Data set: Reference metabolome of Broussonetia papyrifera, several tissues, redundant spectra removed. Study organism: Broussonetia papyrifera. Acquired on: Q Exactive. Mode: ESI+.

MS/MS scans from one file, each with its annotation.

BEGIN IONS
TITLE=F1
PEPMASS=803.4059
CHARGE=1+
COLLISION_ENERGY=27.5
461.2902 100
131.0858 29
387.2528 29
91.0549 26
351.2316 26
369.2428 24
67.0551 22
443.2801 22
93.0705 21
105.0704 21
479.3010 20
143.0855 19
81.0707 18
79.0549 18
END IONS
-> The ion is C39H63O17+. Estimated probability 0.96.
Assigned peaks: m/z 67.0551 C5H7+; m/z 79.0549 C6H7+; m/z 81.0707 C6H9+; m/z 91.0549 C7H7+; m/z 93.0705 C7H9+; m/z 105.0704 C8H9+; m/z 131.0858 C10H11+; m/z 143.0855 C11H11+; m/z 369.2428 C24H33O3+; m/z 443.2801 C27H39O5+; m/z 461.2902 C27H41O6+; m/z 479.3010 C27H43O7+

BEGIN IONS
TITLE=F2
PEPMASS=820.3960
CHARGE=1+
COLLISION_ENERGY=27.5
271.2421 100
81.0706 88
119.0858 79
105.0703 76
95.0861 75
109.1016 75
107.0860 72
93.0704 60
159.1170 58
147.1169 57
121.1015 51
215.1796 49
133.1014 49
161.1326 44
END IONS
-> C38H62NO18+; most likely C38H58O18 as [M+NH4]+. No structure assigned. Estimated probability 0.98.
Ranked candidates for C38H58O18 [M+NH4]+: C=CC(C)(CCC=C(C)CCC=C(C)CCC=C(C)COC1OC(COC(=O)CC(=O)O)C(O)C(O)C1O)OC1OC(COC(=O)CC(=O)O)C(O)C(O)C1O (in silico): 0.11; not listed: 0.89
Assigned peaks: m/z 81.0706 C6H9+; m/z 93.0704 C7H9+; m/z 95.0861 C7H11+; m/z 105.0703 C8H9+; m/z 107.0860 C8H11+; m/z 109.1016 C8H13+; m/z 119.0858 C9H11+; m/z 121.1015 C9H13+; m/z 133.1014 C10H13+; m/z 147.1169 C11H15+; m/z 159.1170 C12H15+; m/z 161.1326 C12H17+; m/z 215.1796 C16H23+; m/z 271.2421 C20H31+

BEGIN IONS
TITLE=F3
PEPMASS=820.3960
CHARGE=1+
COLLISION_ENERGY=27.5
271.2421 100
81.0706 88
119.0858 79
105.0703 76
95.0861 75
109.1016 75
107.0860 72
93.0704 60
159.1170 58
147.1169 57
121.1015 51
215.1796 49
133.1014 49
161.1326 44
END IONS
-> C38H62NO18+; most likely C38H58O18 as [M+NH4]+. No structure assigned. Estimated probability 0.98.
Ranked candidates for C38H58O18 [M+NH4]+: C=CC(C)(CCC=C(C)CCC=C(C)CCC=C(C)COC1OC(COC(=O)CC(=O)O)C(O)C(O)C1O)OC1OC(COC(=O)CC(=O)O)C(O)C(O)C1O (in silico): 0.11; not listed: 0.89
Assigned peaks: m/z 81.0706 C6H9+; m/z 93.0704 C7H9+; m/z 95.0861 C7H11+; m/z 105.0703 C8H9+; m/z 107.0860 C8H11+; m/z 109.1016 C8H13+; m/z 119.0858 C9H11+; m/z 121.1015 C9H13+; m/z 133.1014 C10H13+; m/z 147.1169 C11H15+; m/z 159.1170 C12H15+; m/z 161.1326 C12H17+; m/z 215.1796 C16H23+; m/z 271.2421 C20H31+

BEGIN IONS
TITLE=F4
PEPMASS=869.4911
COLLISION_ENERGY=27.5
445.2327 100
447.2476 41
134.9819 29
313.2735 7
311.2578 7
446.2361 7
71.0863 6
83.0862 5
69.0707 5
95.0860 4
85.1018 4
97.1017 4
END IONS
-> Not annotated.

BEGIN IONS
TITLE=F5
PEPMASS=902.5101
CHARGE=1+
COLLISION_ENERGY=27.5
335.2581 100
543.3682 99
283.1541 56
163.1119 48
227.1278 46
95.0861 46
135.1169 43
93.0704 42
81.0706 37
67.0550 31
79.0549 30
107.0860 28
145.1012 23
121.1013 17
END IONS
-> C45H76NO17+; most likely C45H72O17 as [M+NH4]+. No structure assigned. Estimated probability 0.94.
Assigned peaks: m/z 67.0550 C5H7+; m/z 79.0549 C6H7+; m/z 81.0706 C6H9+; m/z 93.0704 C7H9+; m/z 95.0861 C7H11+; m/z 107.0860 C8H11+; m/z 121.1013 C9H13+; m/z 135.1169 C10H15+; m/z 145.1012 C11H13+; m/z 163.1119 C11H15O+; m/z 227.1278 C12H19O4+; m/z 283.1541 C15H23O5+; m/z 335.2581 C21H35O3+; m/z 543.3682 C33H51O6+
